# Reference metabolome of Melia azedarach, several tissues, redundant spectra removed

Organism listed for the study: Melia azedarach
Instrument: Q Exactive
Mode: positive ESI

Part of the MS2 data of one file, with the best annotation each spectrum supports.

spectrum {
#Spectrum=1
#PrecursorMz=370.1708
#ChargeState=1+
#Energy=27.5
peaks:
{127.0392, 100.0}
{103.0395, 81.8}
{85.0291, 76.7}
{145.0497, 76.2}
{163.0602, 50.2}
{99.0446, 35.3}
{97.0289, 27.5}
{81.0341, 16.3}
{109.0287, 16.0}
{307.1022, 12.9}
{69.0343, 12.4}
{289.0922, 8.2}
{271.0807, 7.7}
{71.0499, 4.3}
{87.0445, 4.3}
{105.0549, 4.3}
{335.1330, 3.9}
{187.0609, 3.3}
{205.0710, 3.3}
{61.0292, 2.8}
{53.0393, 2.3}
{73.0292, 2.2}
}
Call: Likely formula C14H24O10 ([M+NH4]+, ion C14H28NO10+). Class: Saccharolipids.
Fragment ions: 69.0343 C4H5O+ | 71.0499 C4H7O+ | 81.0341 C5H5O+ | 85.0291 C4H5O2+ | 87.0445 C4H7O2+ | 97.0289 C5H5O2+ | 99.0446 C5H7O2+ | 103.0395 C4H7O3+ | 105.0549 C4H9O3+ | 109.0287 C6H5O2+ | 127.0392 C6H7O3+ | 145.0497 C6H9O4+ | 163.0602 C6H11O5+ | 289.0922 C12H17O8+ (C2H11NO2 lost) | 307.1022 C12H19O9+ (C2H9NO lost)
Structure candidates for C14H24O10 [M+NH4]+, most likely first: CCOC1OC(COC(=O)CC(C)(O)CC(=O)O)C(O)C(O)C1O: 0.23 | CCOC1OC(CO)C(OC(=O)CC(C)(O)CC(=O)O)C(O)C1O: 0.07 | something else: 0.70

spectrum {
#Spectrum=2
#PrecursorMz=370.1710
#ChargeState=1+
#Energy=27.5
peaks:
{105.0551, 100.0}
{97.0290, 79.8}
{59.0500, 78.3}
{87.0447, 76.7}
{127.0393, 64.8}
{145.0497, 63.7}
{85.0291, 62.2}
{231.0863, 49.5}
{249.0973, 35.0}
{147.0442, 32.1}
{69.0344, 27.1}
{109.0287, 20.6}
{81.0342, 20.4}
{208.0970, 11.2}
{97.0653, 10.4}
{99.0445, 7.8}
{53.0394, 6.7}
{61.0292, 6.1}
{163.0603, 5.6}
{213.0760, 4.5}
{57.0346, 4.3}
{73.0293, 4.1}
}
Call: Likely formula C14H24O10 ([M+NH4]+, ion C14H28NO10+).
Fragment ions: 53.0394 C4H5+ | 57.0346 C3H5O+ | 59.0500 C3H7O+ | 61.0292 C2H5O2+ | 69.0344 C4H5O+ | 73.0293 C3H5O2+ | 81.0342 C5H5O+ | 85.0291 C4H5O2+ | 87.0447 C4H7O2+ | 97.0290 C5H5O2+ | 97.0653 C6H9O+ | 99.0445 C5H7O2+ | 105.0551 C4H9O3+ | 109.0287 C6H5O2+ | 127.0393 C6H7O3+ | 145.0497 C6H9O4+ | 147.0442 C9H7O2+ | 163.0603 C6H11O5+ | 208.0970 C11H14NO3+ (C3H14O7 lost) | 249.0973 C10H17O7+ (C4H11NO3 lost)

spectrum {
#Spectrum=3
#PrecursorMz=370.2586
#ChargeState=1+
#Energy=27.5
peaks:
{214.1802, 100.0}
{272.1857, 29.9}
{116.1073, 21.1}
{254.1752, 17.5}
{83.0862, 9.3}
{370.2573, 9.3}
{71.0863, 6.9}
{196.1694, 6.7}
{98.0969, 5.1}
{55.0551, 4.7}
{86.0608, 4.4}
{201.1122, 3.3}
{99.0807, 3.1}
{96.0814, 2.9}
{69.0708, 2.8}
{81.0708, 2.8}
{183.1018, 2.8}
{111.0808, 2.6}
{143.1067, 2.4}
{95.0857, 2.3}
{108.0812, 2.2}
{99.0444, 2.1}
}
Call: Composition C20H36NO5+; not identified further.
Fragment ions: 55.0551 C4H7+ | 71.0863 C5H11+ | 83.0862 C6H11+ | 86.0608 C4H8NO+ | 98.0969 C6H12N+ | 116.1073 C6H14NO+ | 196.1694 C12H22NO+ (C8H14O4 lost) | 214.1802 C12H24NO2+ (C8H12O3 lost) | 254.1752 C14H24NO3+ (C6H12O2 lost) | 272.1857 C14H26NO4+ (C6H10O lost) | 370.2573 C20H36NO5+ precursor

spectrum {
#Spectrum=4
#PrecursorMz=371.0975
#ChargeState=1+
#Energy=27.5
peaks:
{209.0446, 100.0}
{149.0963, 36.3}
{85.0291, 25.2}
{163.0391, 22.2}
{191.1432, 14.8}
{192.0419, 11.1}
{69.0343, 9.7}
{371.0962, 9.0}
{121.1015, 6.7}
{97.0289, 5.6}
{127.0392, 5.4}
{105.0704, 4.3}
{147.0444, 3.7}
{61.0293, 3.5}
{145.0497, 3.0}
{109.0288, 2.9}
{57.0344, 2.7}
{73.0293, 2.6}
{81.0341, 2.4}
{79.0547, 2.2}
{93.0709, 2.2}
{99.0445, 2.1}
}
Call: Likely formula C16H18O10 ([M+H]+, ion C16H19O10+).
Fragment ions: 69.0343 C4H5O+ | 85.0291 C4H5O2+ | 97.0289 C5H5O2+ | 105.0704 C8H9+ | 121.1015 C9H13+ | 127.0392 C6H7O3+ | 149.0963 C10H13O+ | 163.0391 C9H7O3+ | 192.0419 C10H8O4+• | 209.0446 C10H9O5+ (C6H10O5 lost) | 371.0962 C16H19O10+ precursor
Structure candidates for C16H18O10 [M+H]+, most likely first: Monnieriside A, O=c1cc(COC2OC(CO)C(O)C(O)C2O)oc2cc(O)cc(O)c12: 0.31 | something else: 0.69

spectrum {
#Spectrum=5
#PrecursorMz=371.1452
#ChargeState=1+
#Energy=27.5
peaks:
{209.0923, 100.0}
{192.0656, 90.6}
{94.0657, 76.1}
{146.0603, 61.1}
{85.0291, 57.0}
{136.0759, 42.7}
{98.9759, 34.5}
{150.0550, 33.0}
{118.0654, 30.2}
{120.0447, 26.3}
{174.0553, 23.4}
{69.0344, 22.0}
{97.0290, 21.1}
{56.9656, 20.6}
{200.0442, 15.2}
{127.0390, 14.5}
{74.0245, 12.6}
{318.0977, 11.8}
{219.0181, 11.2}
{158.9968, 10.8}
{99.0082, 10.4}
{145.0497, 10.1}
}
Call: Likely formula C16H22N2O8 ([M+H]+, ion C16H23N2O8+). Class: Organooxygen compounds.
Fragment ions: 69.0344 C4H5O+ | 74.0245 C2H4NO2+ | 85.0291 C4H5O2+ | 94.0657 C6H8N+ | 97.0290 C5H5O2+ | 99.0082 C4H3O3+ | 118.0654 C8H8N+ | 120.0447 C7H6NO+ | 127.0390 C6H7O3+ | 136.0759 C8H10NO+ | 145.0497 C6H9O4+ | 146.0603 C9H8NO+ | 150.0550 C8H8NO2+ | 174.0553 C10H8NO2+ (C6H15NO6 lost) | 192.0656 C10H10NO3+ (C6H13NO5 lost) | 200.0442 C7H8N2O5+• | 209.0923 C10H13N2O3+ (C6H10O5 lost) | 318.0977 C16H16NO6+ (2 H2O + NH3 lost)
Structure candidates for C16H22N2O8 [M+H]+, most likely first: NC(CC(=O)c1ccccc1NC1OC(CO)C(O)C(O)C1O)C(=O)O: 0.45 | something else: 0.55

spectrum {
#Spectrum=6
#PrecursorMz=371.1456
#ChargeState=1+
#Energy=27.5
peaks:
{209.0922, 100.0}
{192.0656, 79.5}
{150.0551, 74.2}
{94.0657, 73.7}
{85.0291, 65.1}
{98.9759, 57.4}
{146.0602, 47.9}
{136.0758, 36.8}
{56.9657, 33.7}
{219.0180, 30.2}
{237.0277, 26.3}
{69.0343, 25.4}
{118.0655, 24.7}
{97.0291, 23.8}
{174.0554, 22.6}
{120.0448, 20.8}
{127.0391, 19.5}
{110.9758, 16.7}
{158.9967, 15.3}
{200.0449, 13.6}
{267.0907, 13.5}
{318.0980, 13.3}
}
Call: Likely formula C16H22N2O8 ([M+H]+, ion C16H23N2O8+). Class: Organooxygen compounds.
Fragment ions: 69.0343 C4H5O+ | 85.0291 C4H5O2+ | 94.0657 C6H8N+ | 97.0291 C5H5O2+ | 118.0655 C8H8N+ | 120.0448 C7H6NO+ | 127.0391 C6H7O3+ | 136.0758 C8H10NO+ | 146.0602 C9H8NO+ | 150.0551 C8H8NO2+ | 174.0554 C10H8NO2+ (C6H15NO6 lost) | 192.0656 C10H10NO3+ (C6H13NO5 lost) | 209.0922 C10H13N2O3+ (C6H10O5 lost) | 237.0277 C10H7NO6+• | 318.0980 C16H16NO6+ (2 H2O + NH3 lost)
Structure candidates for C16H22N2O8 [M+H]+, most likely first: NC(CC(=O)c1ccccc1NC1OC(CO)C(O)C(O)C1O)C(=O)O: 0.45 | something else: 0.55

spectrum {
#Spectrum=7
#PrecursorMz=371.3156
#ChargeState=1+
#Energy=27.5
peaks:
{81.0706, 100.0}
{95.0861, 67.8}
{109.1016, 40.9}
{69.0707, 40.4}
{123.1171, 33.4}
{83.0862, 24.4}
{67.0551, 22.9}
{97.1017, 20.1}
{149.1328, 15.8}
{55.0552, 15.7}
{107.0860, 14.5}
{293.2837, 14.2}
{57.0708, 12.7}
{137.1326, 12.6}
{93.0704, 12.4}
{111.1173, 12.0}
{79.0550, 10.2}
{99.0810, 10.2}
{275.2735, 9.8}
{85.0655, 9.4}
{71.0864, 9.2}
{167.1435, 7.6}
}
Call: Likely formula C22H42O4 ([M+H]+, ion C22H43O4+).
Fragment ions: 55.0552 C4H7+ | 57.0708 C4H9+ | 67.0551 C5H7+ | 69.0707 C5H9+ | 71.0864 C5H11+ | 79.0550 C6H7+ | 81.0706 C6H9+ | 83.0862 C6H11+ | 85.0655 C5H9O+ | 93.0704 C7H9+ | 95.0861 C7H11+ | 97.1017 C7H13+ | 99.0810 C6H11O+ | 107.0860 C8H11+ | 109.1016 C8H13+ | 111.1173 C8H15+ | 123.1171 C9H15+ | 137.1326 C10H17+ | 149.1328 C11H17+ | 167.1435 C11H19O+ | 275.2735 C20H35+ (C2H8O4 lost)

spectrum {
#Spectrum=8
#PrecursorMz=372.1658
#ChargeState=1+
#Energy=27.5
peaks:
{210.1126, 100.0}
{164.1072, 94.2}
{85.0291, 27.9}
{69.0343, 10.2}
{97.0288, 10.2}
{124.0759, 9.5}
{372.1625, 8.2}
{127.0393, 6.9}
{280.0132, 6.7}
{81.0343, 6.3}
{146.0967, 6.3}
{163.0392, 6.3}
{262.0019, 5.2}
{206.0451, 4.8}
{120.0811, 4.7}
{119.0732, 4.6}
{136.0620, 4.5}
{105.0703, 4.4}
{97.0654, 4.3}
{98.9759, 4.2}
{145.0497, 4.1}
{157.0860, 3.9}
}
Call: Likely formula C17H25NO8 ([M+H]+, ion C17H26NO8+). Class: Carboxylic acids and derivatives.
Fragment ions: 69.0343 C4H5O+ | 81.0343 C5H5O+ | 85.0291 C4H5O2+ | 97.0288 C5H5O2+ | 97.0654 C6H9O+ | 105.0703 C8H9+ | 120.0811 C8H10N+ | 124.0759 C7H10NO+ | 127.0393 C6H7O3+ | 145.0497 C6H9O4+ | 146.0967 C10H12N+ | 163.0392 C9H7O3+ | 164.1072 C10H14NO+ | 210.1126 C11H16NO3+ (C6H10O5 lost) | 372.1625 C17H26NO8+ precursor
Structure candidates for C17H25NO8 [M+H]+, most likely first: O=C(O)C(Cc1ccccc1)NCCOC1OC(CO)C(O)C(O)C1O (in silico): 0.21 | something else: 0.79

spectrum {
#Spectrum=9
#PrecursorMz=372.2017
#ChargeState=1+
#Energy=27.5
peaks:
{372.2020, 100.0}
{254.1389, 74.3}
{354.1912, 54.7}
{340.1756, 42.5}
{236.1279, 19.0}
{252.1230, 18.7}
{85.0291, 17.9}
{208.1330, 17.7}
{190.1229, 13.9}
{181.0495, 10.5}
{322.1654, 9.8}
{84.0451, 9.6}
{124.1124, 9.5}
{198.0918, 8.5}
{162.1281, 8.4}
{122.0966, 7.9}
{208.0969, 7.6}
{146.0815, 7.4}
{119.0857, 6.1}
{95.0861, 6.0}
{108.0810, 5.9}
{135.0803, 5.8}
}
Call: Ion formula probably C18H30NO7+.
Fragment ions: 84.0451 C4H6NO+ | 85.0291 C4H5O2+ | 95.0861 C7H11+ | 108.0810 C7H10N+ | 119.0857 C9H11+ | 122.0966 C8H12N+ | 124.1124 C8H14N+ | 135.0803 C9H11O+ | 146.0815 C6H12NO3+ | 162.1281 C11H16N+ | 181.0495 C9H9O4+ (C9H21NO3 lost) | 190.1229 C12H16NO+ (C6H14O6 lost) | 198.0918 C13H12NO+ (C5H18O6 lost) | 208.0969 C11H14NO3+ (C7H16O4 lost) | 208.1330 C12H18NO2+ (C6H12O5 lost) | 236.1279 C13H18NO3+ (C5H12O4 lost) | 252.1230 C13H18NO4+ (C5H12O3 lost) | 254.1389 C13H20NO4+ (C5H10O3 lost) | 322.1654 C17H24NO5+ (CH6O2 lost) | 340.1756 C17H26NO6+ (CH4O lost) | 354.1912 C18H28NO6+ (H2O lost) | 372.2020 C18H30NO7+ precursor

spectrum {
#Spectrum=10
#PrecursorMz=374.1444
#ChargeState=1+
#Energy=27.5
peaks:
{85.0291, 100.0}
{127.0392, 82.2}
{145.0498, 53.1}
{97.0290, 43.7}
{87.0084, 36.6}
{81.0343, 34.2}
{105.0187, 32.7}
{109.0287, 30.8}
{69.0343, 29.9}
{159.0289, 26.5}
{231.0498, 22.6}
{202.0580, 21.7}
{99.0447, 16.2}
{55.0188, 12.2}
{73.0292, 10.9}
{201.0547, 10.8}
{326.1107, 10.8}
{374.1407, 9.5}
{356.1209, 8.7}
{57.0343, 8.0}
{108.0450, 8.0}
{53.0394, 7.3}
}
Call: Likely formula C16H20O9 ([M+NH4]+, ion C16H24NO9+).
Fragment ions: 53.0394 C4H5+ | 55.0188 C3H3O+ | 57.0343 C3H5O+ | 69.0343 C4H5O+ | 73.0292 C3H5O2+ | 81.0343 C5H5O+ | 85.0291 C4H5O2+ | 87.0084 C3H3O3+ | 97.0290 C5H5O2+ | 99.0447 C5H7O2+ | 105.0187 C3H5O4+ | 109.0287 C6H5O2+ | 127.0392 C6H7O3+ | 145.0498 C6H9O4+ | 159.0289 C6H7O5+ | 201.0547 C12H9O3+ (C4H15NO6 lost) | 231.0498 C9H11O7+ (C7H13NO2 lost)

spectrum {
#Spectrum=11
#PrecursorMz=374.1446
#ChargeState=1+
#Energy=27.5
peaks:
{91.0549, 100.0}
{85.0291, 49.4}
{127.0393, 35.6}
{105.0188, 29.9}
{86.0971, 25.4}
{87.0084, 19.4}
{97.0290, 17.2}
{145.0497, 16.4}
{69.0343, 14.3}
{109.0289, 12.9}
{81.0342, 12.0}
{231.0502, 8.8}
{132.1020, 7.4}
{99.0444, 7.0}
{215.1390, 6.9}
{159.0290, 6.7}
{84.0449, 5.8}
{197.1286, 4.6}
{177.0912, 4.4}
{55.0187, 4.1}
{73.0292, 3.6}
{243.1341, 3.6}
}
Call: Composition C16H24NO9+; not identified further. Class: Organooxygen compounds.
Fragment ions: 55.0187 C3H3O+ | 69.0343 C4H5O+ | 81.0342 C5H5O+ | 85.0291 C4H5O2+ | 87.0084 C3H3O3+ | 91.0549 C7H7+ | 97.0290 C5H5O2+ | 99.0444 C5H7O2+ | 105.0188 C3H5O4+ | 109.0289 C6H5O2+ | 127.0393 C6H7O3+ | 145.0497 C6H9O4+ | 159.0290 C6H7O5+ | 177.0912 C11H13O2+ (C5H11NO7 lost) | 231.0502 C9H11O7+ (C7H13NO2 lost)

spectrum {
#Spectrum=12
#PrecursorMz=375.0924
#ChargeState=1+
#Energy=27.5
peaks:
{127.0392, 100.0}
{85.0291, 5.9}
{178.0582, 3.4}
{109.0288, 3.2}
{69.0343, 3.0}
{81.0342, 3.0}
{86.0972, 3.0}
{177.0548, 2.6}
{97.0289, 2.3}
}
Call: Likely formula C15H18O11 ([M+H]+, ion C15H19O11+).
Fragment ions: 85.0291 C4H5O2+ | 127.0392 C6H7O3+
Structure candidates for C15H18O11 [M+H]+, most likely first: Cc1occc(=O)c1OC1OC(COC(=O)CC(=O)O)C(O)C(O)C1O (in silico): 0.20 | something else: 0.80

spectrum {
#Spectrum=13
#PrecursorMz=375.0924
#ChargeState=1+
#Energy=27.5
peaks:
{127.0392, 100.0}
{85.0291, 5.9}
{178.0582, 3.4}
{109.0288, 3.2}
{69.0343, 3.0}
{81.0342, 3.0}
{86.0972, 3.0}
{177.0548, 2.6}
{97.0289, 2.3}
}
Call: Likely formula C15H18O11 ([M+H]+, ion C15H19O11+).
Fragment ions: 85.0291 C4H5O2+ | 127.0392 C6H7O3+
Structure candidates for C15H18O11 [M+H]+, most likely first: Cc1occc(=O)c1OC1OC(COC(=O)CC(=O)O)C(O)C(O)C1O (in silico): 0.20 | something else: 0.80

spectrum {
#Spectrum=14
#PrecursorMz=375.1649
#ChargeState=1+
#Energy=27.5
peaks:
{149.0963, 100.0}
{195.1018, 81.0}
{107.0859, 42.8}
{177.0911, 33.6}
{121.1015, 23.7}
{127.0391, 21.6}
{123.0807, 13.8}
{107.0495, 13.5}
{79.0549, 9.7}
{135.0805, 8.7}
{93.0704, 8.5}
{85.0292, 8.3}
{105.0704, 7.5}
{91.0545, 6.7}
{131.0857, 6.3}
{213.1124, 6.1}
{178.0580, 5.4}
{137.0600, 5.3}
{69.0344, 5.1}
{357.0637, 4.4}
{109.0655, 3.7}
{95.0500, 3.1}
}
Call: Likely formula C17H26O9 ([M+H]+, ion C17H27O9+).
Fragment ions: 69.0344 C4H5O+ | 79.0549 C6H7+ | 85.0292 C4H5O2+ | 91.0545 C7H7+ | 93.0704 C7H9+ | 105.0704 C8H9+ | 107.0495 C7H7O+ | 107.0859 C8H11+ | 121.1015 C9H13+ | 123.0807 C8H11O+ | 127.0391 C6H7O3+ | 131.0857 C10H11+ | 135.0805 C9H11O+ | 137.0600 C8H9O2+ | 149.0963 C10H13O+ | 177.0911 C11H13O2+ (C6H14O7 lost) | 195.1018 C11H15O3+ (C6H12O6 lost) | 213.1124 C11H17O4+ (C6H10O5 lost)

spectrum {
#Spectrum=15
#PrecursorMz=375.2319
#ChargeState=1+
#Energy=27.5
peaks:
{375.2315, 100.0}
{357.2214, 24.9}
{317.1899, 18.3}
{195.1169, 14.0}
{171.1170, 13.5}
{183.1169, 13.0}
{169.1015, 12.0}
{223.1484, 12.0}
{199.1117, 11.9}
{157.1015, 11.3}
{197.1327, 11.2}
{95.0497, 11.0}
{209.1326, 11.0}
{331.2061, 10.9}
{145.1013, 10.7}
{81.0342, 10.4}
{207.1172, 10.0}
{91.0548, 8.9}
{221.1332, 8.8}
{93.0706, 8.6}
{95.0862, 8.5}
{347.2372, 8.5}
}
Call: Composition C26H31O2+; not identified further.
Fragment ions: 81.0342 C5H5O+ | 91.0548 C7H7+ | 93.0706 C7H9+ | 95.0497 C6H7O+ | 95.0862 C7H11+ | 145.1013 C11H13+ | 157.1015 C12H13+ | 169.1015 C13H13+ | 171.1170 C13H15+ | 183.1169 C14H15+ (C12H16O2 lost) | 195.1169 C15H15+ (C11H16O2 lost) | 197.1327 C15H17+ (C11H14O2 lost) | 199.1117 C14H15O+ (C12H16O lost) | 207.1172 C16H15+ (C10H16O2 lost) | 209.1326 C16H17+ (C10H14O2 lost) | 221.1332 C17H17+ (C9H14O2 lost) | 223.1484 C17H19+ (C9H12O2 lost) | 317.1899 C23H25O+ (C3H6O lost) | 331.2061 C24H27O+ (C2H4O lost) | 347.2372 C25H31O+ (CO lost) | 357.2214 C26H29O+ (H2O lost) | 375.2315 C26H31O2+ precursor

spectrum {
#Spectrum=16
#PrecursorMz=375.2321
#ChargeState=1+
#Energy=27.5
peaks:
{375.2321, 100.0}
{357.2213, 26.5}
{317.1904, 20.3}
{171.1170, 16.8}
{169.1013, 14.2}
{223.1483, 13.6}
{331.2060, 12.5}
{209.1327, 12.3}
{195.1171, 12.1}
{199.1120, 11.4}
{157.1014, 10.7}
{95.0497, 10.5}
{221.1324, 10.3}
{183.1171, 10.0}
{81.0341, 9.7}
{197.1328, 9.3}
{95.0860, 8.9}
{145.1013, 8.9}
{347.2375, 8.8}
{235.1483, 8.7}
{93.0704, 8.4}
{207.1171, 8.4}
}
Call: Composition C26H31O2+; not identified further.
Fragment ions: 81.0341 C5H5O+ | 93.0704 C7H9+ | 95.0497 C6H7O+ | 95.0860 C7H11+ | 145.1013 C11H13+ | 157.1014 C12H13+ | 169.1013 C13H13+ | 171.1170 C13H15+ | 183.1171 C14H15+ (C12H16O2 lost) | 195.1171 C15H15+ (C11H16O2 lost) | 197.1328 C15H17+ (C11H14O2 lost) | 199.1120 C14H15O+ (C12H16O lost) | 207.1171 C16H15+ (C10H16O2 lost) | 209.1327 C16H17+ (C10H14O2 lost) | 221.1324 C17H17+ (C9H14O2 lost) | 223.1483 C17H19+ (C9H12O2 lost) | 235.1483 C18H19+ (C8H12O2 lost) | 317.1904 C23H25O+ (C3H6O lost) | 331.2060 C24H27O+ (C2H4O lost) | 347.2375 C25H31O+ (CO lost) | 357.2213 C26H29O+ (H2O lost) | 375.2321 C26H31O2+ precursor

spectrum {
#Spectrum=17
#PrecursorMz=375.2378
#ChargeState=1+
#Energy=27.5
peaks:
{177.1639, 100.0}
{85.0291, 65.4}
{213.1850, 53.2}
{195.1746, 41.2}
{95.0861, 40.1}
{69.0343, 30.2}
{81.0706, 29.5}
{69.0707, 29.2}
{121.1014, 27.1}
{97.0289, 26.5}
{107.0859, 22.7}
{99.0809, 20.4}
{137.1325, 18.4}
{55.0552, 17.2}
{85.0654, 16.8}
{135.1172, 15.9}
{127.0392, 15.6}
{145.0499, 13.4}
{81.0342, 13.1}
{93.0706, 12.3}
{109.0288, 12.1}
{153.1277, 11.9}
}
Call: Composition C19H35O7+; not identified further.
Fragment ions: 55.0552 C4H7+ | 69.0343 C4H5O+ | 69.0707 C5H9+ | 81.0342 C5H5O+ | 81.0706 C6H9+ | 85.0291 C4H5O2+ | 85.0654 C5H9O+ | 93.0706 C7H9+ | 95.0861 C7H11+ | 97.0289 C5H5O2+ | 99.0809 C6H11O+ | 107.0859 C8H11+ | 109.0288 C6H5O2+ | 121.1014 C9H13+ | 127.0392 C6H7O3+ | 135.1172 C10H15+ | 137.1325 C10H17+ | 145.0499 C6H9O4+ | 153.1277 C10H17O+ | 177.1639 C13H21+ (C6H14O7 lost) | 195.1746 C13H23O+ (C6H12O6 lost) | 213.1850 C13H25O2+ (C6H10O5 lost)

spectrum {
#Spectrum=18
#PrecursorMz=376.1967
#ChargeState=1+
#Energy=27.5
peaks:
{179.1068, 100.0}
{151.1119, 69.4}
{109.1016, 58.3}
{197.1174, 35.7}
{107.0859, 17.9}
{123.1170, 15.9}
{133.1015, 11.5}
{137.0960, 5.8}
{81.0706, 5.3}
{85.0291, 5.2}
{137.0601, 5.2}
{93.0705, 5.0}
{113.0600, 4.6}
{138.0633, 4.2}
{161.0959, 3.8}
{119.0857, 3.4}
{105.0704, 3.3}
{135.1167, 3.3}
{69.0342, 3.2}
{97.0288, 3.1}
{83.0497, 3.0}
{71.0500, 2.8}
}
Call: Likely formula C17H26O8 ([M+NH4]+, ion C17H30NO8+).
Fragment ions: 81.0706 C6H9+ | 85.0291 C4H5O2+ | 93.0705 C7H9+ | 107.0859 C8H11+ | 109.1016 C8H13+ | 113.0600 C6H9O2+ | 123.1170 C9H15+ | 133.1015 C10H13+ | 137.0601 C8H9O2+ | 137.0960 C9H13O+ | 151.1119 C10H15O+ | 179.1068 C11H15O2+ (C6H15NO6 lost) | 197.1174 C11H17O3+ (C6H13NO5 lost)

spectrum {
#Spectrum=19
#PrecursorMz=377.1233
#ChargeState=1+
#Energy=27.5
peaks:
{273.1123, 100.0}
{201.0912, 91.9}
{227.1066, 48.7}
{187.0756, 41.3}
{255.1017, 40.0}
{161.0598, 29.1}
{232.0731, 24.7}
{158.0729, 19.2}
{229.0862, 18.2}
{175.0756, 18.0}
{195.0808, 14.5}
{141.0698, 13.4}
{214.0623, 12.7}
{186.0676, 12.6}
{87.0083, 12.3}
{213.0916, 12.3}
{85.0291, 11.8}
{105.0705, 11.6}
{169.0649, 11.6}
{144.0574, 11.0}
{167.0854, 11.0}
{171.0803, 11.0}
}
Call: Likely formula C19H20O8 ([M+H]+, ion C19H21O8+).
Fragment ions: 85.0291 C4H5O2+ | 87.0083 C3H3O3+ | 105.0705 C8H9+ | 141.0698 C11H9+ | 144.0574 C10H8O+• | 158.0729 C11H10O+• | 161.0598 C10H9O2+ | 167.0854 C13H11+ | 169.0649 C12H9O+ | 171.0803 C12H11O+ | 175.0756 C11H11O2+ | 186.0676 C12H10O2+• | 187.0756 C12H11O2+ (C7H10O6 lost) | 195.0808 C14H11O+ (C5H10O7 lost) | 201.0912 C13H13O2+ (C6H8O6 lost) | 213.0916 C14H13O2+ (C5H8O6 lost) | 214.0623 C13H10O3+• | 227.1066 C15H15O2+ (C4H6O6 lost) | 229.0862 C14H13O3+ (C5H8O5 lost) | 232.0731 C13H12O4+• | 255.1017 C16H15O3+ (C3H6O5 lost) | 273.1123 C16H17O4+ (C3H4O4 lost)

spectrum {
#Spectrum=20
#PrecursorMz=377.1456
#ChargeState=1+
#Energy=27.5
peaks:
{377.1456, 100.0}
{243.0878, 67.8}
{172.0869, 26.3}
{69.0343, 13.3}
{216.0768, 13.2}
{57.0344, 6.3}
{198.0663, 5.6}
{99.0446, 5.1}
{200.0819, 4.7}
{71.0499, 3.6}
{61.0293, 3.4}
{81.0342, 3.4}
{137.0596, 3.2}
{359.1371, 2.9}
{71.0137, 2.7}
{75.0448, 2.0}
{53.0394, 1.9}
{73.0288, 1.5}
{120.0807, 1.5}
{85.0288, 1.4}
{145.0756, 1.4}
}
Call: [M+H]+ of Riboflavin (C17H20N4O6); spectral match. Cc1cc2nc3c(=O)[nH]c(=O)nc-3n(CC(O)C(O)C(O)CO)c2cc1C. Belongs to Organoheterocyclic compounds > Pteridines and derivatives.
Fragment ions: 53.0394 C4H5+ | 57.0344 C3H5O+ | 61.0293 C2H5O2+ | 69.0343 C4H5O+ | 71.0137 C3H3O2+ | 71.0499 C4H7O+ | 73.0288 C3H5O2+ | 75.0448 C3H7O2+ | 81.0342 C5H5O+ | 99.0446 C5H7O2+ | 172.0869 C10H10N3+ | 198.0663 C11H8N3O+ (C6H13NO5 lost) | 200.0819 C11H10N3O+ (C6H11NO5 lost) | 216.0768 C11H10N3O2+ (C6H11NO4 lost) | 359.1371 C17H19N4O5+ (H2O lost) | 377.1456 C17H21N4O6+ precursor

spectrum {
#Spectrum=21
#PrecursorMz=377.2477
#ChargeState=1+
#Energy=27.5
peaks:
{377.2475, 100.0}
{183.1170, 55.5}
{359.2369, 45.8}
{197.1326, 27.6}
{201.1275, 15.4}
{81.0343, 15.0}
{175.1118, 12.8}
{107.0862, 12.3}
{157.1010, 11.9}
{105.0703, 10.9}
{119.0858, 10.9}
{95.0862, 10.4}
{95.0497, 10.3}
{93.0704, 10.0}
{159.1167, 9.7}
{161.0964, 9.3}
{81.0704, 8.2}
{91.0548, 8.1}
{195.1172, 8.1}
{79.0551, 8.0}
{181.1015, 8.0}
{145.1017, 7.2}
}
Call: Ion formula probably C26H33O2+.
Fragment ions: 79.0551 C6H7+ | 81.0343 C5H5O+ | 81.0704 C6H9+ | 91.0548 C7H7+ | 93.0704 C7H9+ | 95.0497 C6H7O+ | 95.0862 C7H11+ | 105.0703 C8H9+ | 107.0862 C8H11+ | 119.0858 C9H11+ | 145.1017 C11H13+ | 157.1010 C12H13+ | 159.1167 C12H15+ | 161.0964 C11H13O+ | 175.1118 C12H15O+ | 181.1015 C14H13+ (C12H20O2 lost) | 183.1170 C14H15+ (C12H18O2 lost) | 195.1172 C15H15+ (C11H18O2 lost) | 197.1326 C15H17+ (C11H16O2 lost) | 201.1275 C14H17O+ (C12H16O lost) | 359.2369 C26H31O+ (H2O lost) | 377.2475 C26H33O2+ precursor
Structure candidates for C26H32O2 [M+H]+, most likely first: CC12CCC(OC=O)CC1=CCC1C2CCC2(C)C(c3ccccc3)=CCC12: 0.10 | CC12CCC3C(CC=C4CC(=O)C(Cc5ccccc5)CC43C)C1CCC2=O: 0.10 | CC12CCC3C(CC=C4CC(O)CCC43C)C1CC(=Cc1ccccc1)C2=O: 0.08 | something else: 0.72

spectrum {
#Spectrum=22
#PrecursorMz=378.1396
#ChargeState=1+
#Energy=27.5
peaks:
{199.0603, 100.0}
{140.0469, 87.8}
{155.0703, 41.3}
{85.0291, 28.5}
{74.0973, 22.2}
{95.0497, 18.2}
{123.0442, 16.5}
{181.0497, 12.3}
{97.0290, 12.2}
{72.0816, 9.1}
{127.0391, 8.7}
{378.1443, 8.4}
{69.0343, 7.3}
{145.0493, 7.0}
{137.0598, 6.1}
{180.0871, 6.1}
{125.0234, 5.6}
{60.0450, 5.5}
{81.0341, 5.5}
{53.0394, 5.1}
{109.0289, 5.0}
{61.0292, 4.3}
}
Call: Composition C15H24NO10+; not identified further. Class: Tannins.
Fragment ions: 53.0394 C4H5+ | 61.0292 C2H5O2+ | 69.0343 C4H5O+ | 81.0341 C5H5O+ | 85.0291 C4H5O2+ | 95.0497 C6H7O+ | 97.0290 C5H5O2+ | 109.0289 C6H5O2+ | 123.0442 C7H7O2+ | 125.0234 C6H5O3+ | 127.0391 C6H7O3+ | 137.0598 C8H9O2+ | 140.0469 C7H8O3+• | 145.0493 C6H9O4+ | 155.0703 C8H11O3+ | 180.0871 C6H14NO5+ (C9H10O5 lost) | 181.0497 C9H9O4+ (C6H15NO6 lost) | 199.0603 C9H11O5+ (C6H13NO5 lost) | 378.1443 C15H24NO10+ precursor

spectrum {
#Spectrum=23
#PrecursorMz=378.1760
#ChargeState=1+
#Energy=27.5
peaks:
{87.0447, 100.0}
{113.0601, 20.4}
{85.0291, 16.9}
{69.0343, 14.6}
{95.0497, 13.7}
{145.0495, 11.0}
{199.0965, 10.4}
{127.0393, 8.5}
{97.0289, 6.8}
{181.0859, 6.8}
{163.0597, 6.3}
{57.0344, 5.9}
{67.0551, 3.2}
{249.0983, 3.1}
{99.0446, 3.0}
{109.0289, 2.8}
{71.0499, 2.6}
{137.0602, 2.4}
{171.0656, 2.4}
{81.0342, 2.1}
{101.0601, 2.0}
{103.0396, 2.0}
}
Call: Likely formula C16H24O9 ([M+NH4]+, ion C16H28NO9+).
Fragment ions: 57.0344 C3H5O+ | 69.0343 C4H5O+ | 85.0291 C4H5O2+ | 87.0447 C4H7O2+ | 95.0497 C6H7O+ | 97.0289 C5H5O2+ | 113.0601 C6H9O2+ | 127.0393 C6H7O3+ | 145.0495 C6H9O4+ | 163.0597 C6H11O5+ | 181.0859 C10H13O3+ (C6H15NO6 lost) | 199.0965 C10H15O4+ (C6H13NO5 lost)

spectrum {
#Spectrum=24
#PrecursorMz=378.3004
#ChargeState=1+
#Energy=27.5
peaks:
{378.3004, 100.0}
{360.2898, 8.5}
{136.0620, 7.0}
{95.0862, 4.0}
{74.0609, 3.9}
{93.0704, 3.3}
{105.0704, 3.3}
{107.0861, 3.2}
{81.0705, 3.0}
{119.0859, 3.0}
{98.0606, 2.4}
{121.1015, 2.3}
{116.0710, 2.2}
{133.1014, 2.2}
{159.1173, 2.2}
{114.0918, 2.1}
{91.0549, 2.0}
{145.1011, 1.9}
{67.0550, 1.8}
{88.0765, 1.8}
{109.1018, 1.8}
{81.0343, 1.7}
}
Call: Composition C23H40NO3+; not identified further. Class: Steroids and steroid derivatives.
Fragment ions: 67.0550 C5H7+ | 74.0609 C3H8NO+ | 81.0343 C5H5O+ | 81.0705 C6H9+ | 88.0765 C4H10NO+ | 91.0549 C7H7+ | 93.0704 C7H9+ | 95.0862 C7H11+ | 98.0606 C5H8NO+ | 105.0704 C8H9+ | 107.0861 C8H11+ | 109.1018 C8H13+ | 114.0918 C6H12NO+ | 116.0710 C5H10NO2+ | 119.0859 C9H11+ | 121.1015 C9H13+ | 133.1014 C10H13+ | 145.1011 C11H13+ | 159.1173 C12H15+ | 360.2898 C23H38NO2+ (H2O lost) | 378.3004 C23H40NO3+ precursor

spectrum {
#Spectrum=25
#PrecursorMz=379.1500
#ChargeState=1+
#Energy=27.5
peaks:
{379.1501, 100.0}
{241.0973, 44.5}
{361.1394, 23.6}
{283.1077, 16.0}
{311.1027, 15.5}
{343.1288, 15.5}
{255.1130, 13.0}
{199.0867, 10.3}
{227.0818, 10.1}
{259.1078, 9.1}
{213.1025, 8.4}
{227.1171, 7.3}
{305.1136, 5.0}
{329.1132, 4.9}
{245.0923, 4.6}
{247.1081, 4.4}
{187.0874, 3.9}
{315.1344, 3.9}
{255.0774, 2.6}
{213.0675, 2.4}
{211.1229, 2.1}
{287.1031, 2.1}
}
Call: Likely formula C18H22N2O7 ([M+H]+, ion C18H23N2O7+).
Fragment ions: 187.0874 C11H11N2O+ (C7H12O6 lost) | 199.0867 C12H11N2O+ (C6H12O6 lost) | 211.1229 C14H15N2+ (C4H8O7 lost) | 213.1025 C13H13N2O+ (C5H10O6 lost) | 227.0818 C13H11N2O2+ (C5H12O5 lost) | 241.0973 C14H13N2O2+ (C4H10O5 lost) | 245.0923 C13H13N2O3+ (C5H10O4 lost) | 247.1081 C13H15N2O3+ (C5H8O4 lost) | 255.1130 C15H15N2O2+ (C3H8O5 lost) | 259.1078 C14H15N2O3+ (C4H8O4 lost) | 283.1077 C16H15N2O3+ (C2H8O4 lost) | 287.1031 C15H15N2O4+ (C3H8O3 lost) | 305.1136 C15H17N2O5+ (C3H6O2 lost) | 311.1027 C17H15N2O4+ (CH8O3 lost) | 315.1344 C17H19N2O4+ (CH2O2 + H2O lost) | 329.1132 C17H17N2O5+ (CH6O2 lost) | 343.1288 C18H19N2O5+ (2 H2O lost) | 361.1394 C18H21N2O6+ (H2O lost) | 379.1501 C18H23N2O7+ precursor
